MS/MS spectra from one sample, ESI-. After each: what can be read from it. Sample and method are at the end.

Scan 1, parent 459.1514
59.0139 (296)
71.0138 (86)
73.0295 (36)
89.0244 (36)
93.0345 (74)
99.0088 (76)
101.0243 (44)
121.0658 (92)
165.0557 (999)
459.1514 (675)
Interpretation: Ion C20H27O12-, likely [M-H]- of C20H28O12; structure open. Likely class: Organooxygen compounds. Estimated probability 0.98. Collision energy 27.5.

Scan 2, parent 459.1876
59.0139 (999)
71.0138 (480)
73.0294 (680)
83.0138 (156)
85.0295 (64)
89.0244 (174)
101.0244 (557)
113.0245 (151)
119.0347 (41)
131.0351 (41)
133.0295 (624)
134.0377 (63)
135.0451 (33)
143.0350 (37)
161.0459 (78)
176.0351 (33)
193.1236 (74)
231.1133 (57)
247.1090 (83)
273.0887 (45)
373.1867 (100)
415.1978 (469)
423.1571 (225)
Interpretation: Ion C21H31O11-, likely [M-H]- of C21H32O11; structure open. Estimated probability 0.95. Collision energy 27.5.

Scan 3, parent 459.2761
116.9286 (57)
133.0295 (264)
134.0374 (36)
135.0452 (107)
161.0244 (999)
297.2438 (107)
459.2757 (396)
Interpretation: Ion C27H39O6-, likely [M-H]- of C27H40O6; structure open. Estimated probability 0.98. Collision energy 27.5.
Candidates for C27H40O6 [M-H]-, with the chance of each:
- O=C(O)CCCCCCCC=CCCCCCCCCOC(=O)C=Cc1ccc(O)c(O)c1 (in silico) (16%)
- not listed (84%)

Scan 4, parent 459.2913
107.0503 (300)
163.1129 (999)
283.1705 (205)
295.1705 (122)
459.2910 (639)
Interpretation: Ion C31H39O3-, likely [M-H]- of C31H40O3; structure open. Estimated probability 1.00. Collision energy 27.5.
Candidates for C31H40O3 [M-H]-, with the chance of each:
- Cc1cc(Cc2cc(C)cc(C(C)(C)C)c2O)c(O)c(Cc2cc(C)cc(C(C)(C)C)c2O)c1 (48%)
- CCCCc1cc(C)cc(Cc2cc(C)cc(Cc3cc(C)cc(CCCC)c3O)c2O)c1O (5%)
- not listed (47%)

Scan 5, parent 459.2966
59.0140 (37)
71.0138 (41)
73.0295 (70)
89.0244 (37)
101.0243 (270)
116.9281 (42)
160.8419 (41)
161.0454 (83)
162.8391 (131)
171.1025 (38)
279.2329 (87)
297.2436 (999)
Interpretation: Ion C24H43O8-, likely [M-H]- of C24H44O8; structure open. Estimated probability 0.99. Collision energy 27.5.
Candidates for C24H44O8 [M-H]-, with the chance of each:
- 17-hydroxyoctadec-9-enoic acid 17-O-glucoside, CC(CCCCCCC=CCCCCCCCC(=O)O)OC1OC(CO)C(O)C(O)C1O (10%)
- CCCCCCCCC1OC1CCCCCCCC(=O)OCC1OC(O)C(O)C(O)C1O (in silico) (7%)
- CCCCCCCCC1OC1CCCCCCCC(=O)OCC(=O)C(O)C(O)C(O)CO (6%)
- not listed (77%)

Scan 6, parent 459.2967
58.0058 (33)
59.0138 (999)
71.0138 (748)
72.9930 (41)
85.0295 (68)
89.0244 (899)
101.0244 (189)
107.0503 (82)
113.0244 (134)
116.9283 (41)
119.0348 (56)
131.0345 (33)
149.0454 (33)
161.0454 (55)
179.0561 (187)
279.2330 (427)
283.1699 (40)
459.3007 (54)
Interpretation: Ion formula C24H43O8-; adduct and structure open. Estimated probability 0.98. Collision energy 27.5.

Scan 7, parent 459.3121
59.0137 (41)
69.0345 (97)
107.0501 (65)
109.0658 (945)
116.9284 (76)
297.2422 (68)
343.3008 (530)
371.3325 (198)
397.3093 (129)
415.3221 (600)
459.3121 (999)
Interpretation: Ion C28H43O5-, likely [M-H]- of C28H44O5; structure open. Estimated probability 0.98. Collision energy 27.5.

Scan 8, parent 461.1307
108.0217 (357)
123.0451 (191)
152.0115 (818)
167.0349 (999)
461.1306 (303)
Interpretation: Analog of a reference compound (COc1cc(C=CC(=O)O)ccc1OC1OC(CO)C(O)C(O)C1OC1OCC(O)(CO)C1O); mass difference -26.0157, -C2H2. Likely C19H26O13, observed as [M-H]-. Reads as C2H2 fewer. Collision energy 27.5.

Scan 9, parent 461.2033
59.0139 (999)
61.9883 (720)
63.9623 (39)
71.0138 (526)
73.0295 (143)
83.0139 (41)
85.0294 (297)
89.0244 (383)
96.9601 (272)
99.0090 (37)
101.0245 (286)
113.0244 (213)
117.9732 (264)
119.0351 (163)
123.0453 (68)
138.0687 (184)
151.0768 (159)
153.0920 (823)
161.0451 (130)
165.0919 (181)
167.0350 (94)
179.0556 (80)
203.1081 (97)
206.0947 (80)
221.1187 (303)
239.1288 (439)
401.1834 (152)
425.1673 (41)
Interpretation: Ion formula C21H33O11-; adduct and structure open. Estimated probability 1.00. Collision energy 27.5.

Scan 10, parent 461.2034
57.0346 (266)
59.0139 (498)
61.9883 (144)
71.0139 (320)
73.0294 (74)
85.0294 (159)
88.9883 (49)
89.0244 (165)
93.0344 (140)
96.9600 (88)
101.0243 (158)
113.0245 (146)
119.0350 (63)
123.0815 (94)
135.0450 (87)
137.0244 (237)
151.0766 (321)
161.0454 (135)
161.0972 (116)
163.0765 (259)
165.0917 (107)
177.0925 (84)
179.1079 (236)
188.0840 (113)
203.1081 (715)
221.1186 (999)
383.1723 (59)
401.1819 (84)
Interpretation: Ion formula C21H33O11-; adduct and structure open. Estimated probability 0.99. Collision energy 27.5.

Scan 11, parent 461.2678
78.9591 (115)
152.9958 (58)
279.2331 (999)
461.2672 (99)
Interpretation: Ion C23H42O7P-, likely [M-H]- of C23H43O7P; structure open. Estimated probability 0.99. Collision energy 27.5.
Candidates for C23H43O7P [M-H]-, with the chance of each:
- CCCCCC=CCC=CCCCCCCCC(=O)OCC(O)COP(=O)(O)OCC (50%)
- CCCCCC=CCC=CCCCCCCCC(=O)OC(CO)COP(=O)(O)OCC (in silico) (4%)
- not listed (46%)

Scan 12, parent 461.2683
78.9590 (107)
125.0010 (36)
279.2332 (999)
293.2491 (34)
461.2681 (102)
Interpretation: Ion C23H42O7P-, likely [M-H]- of C23H43O7P; structure open. Likely class: Glycerophospholipids. Estimated probability 0.99. Collision energy 27.5.
Candidates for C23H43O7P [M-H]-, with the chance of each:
- CCCCCC=CCC=CCCCCCCCC(=O)OCC(O)COP(=O)(O)OCC (50%)
- CCCCCC=CCC=CCCCCCCCC(=O)OC(CO)COP(=O)(O)OCC (in silico) (4%)
- not listed (46%)

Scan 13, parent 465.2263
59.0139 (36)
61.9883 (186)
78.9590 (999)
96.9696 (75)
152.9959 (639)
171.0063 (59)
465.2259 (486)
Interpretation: Ion formula C21H38O9P-; adduct and structure open. Estimated probability 0.92. Collision energy 27.5.

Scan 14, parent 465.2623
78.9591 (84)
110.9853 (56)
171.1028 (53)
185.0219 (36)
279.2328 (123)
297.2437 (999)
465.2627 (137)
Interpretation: Level 4: C22H43O8P | [M-H]-. Collision energy 27.5.

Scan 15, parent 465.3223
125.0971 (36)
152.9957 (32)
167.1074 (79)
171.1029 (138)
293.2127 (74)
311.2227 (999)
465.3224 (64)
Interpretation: Ion formula C27H45O6-; adduct and structure open. Estimated probability 0.99. Collision energy 27.5.

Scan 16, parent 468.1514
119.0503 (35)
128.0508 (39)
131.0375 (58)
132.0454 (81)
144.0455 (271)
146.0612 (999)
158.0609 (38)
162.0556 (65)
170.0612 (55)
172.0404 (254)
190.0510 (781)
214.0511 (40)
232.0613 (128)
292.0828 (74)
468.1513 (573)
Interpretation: Ion C21H26NO11-, likely [M-H]- of C21H27NO11; structure open. Estimated probability 0.97. Collision energy 27.5.

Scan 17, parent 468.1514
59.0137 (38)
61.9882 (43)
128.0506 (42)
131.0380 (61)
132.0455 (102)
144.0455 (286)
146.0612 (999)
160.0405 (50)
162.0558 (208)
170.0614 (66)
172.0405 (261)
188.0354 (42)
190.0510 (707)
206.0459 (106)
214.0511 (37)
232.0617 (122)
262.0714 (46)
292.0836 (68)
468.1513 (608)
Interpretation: Ion C21H26NO11-, likely [M-H]- of C21H27NO11; structure open. Estimated probability 0.97. Collision energy 27.5.

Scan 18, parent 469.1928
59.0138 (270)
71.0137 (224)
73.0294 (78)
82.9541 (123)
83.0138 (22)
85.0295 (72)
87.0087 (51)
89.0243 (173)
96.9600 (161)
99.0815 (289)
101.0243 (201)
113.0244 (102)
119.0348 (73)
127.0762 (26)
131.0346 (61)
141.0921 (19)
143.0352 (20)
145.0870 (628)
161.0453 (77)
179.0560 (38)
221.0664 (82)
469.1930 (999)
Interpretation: Ion C19H33O13-, likely [M-H]- of C19H34O13; structure open. Estimated probability 0.94. Collision energy 27.5.

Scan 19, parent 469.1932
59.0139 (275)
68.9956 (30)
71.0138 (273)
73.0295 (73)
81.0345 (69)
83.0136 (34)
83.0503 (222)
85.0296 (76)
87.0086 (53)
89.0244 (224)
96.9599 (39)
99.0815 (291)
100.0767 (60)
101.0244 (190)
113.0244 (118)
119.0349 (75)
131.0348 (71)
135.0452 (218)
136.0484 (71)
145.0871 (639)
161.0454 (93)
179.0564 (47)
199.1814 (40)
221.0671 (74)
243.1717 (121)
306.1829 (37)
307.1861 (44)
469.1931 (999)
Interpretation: Ion C19H33O13-, likely [M-H]- of C19H34O13; structure open. Estimated probability 0.90. Collision energy 27.5.

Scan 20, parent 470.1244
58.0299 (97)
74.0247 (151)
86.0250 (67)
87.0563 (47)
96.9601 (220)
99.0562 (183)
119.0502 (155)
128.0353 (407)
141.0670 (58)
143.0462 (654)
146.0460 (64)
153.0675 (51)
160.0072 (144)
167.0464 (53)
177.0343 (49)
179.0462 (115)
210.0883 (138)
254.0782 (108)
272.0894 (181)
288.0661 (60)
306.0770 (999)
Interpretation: Ion C19H24N3O9S-, likely [M-H]- of C19H25N3O9S; structure open. Estimated probability 1.00. Collision energy 27.5.

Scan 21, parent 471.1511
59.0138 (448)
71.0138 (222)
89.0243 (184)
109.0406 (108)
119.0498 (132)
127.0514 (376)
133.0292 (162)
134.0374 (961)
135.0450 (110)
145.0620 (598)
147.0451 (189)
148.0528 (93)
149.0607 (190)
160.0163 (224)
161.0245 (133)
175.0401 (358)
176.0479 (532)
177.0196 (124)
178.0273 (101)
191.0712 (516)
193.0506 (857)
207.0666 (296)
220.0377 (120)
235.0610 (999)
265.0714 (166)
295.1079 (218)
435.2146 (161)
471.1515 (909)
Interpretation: Ion C21H27O12-, likely [M-H]- of C21H28O12; structure open. Estimated probability 0.96. Collision energy 27.5.

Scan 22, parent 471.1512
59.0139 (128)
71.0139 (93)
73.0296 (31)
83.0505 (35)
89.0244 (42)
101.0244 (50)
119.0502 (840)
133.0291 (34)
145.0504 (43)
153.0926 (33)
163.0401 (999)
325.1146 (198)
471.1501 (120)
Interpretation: Ion C21H27O12-, likely [M-H]- of C21H28O12; structure open. Estimated probability 0.97. Collision energy 27.5.

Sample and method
Species named by the depositors: Zea mays
Mass spectrometer: Q Exactive
Data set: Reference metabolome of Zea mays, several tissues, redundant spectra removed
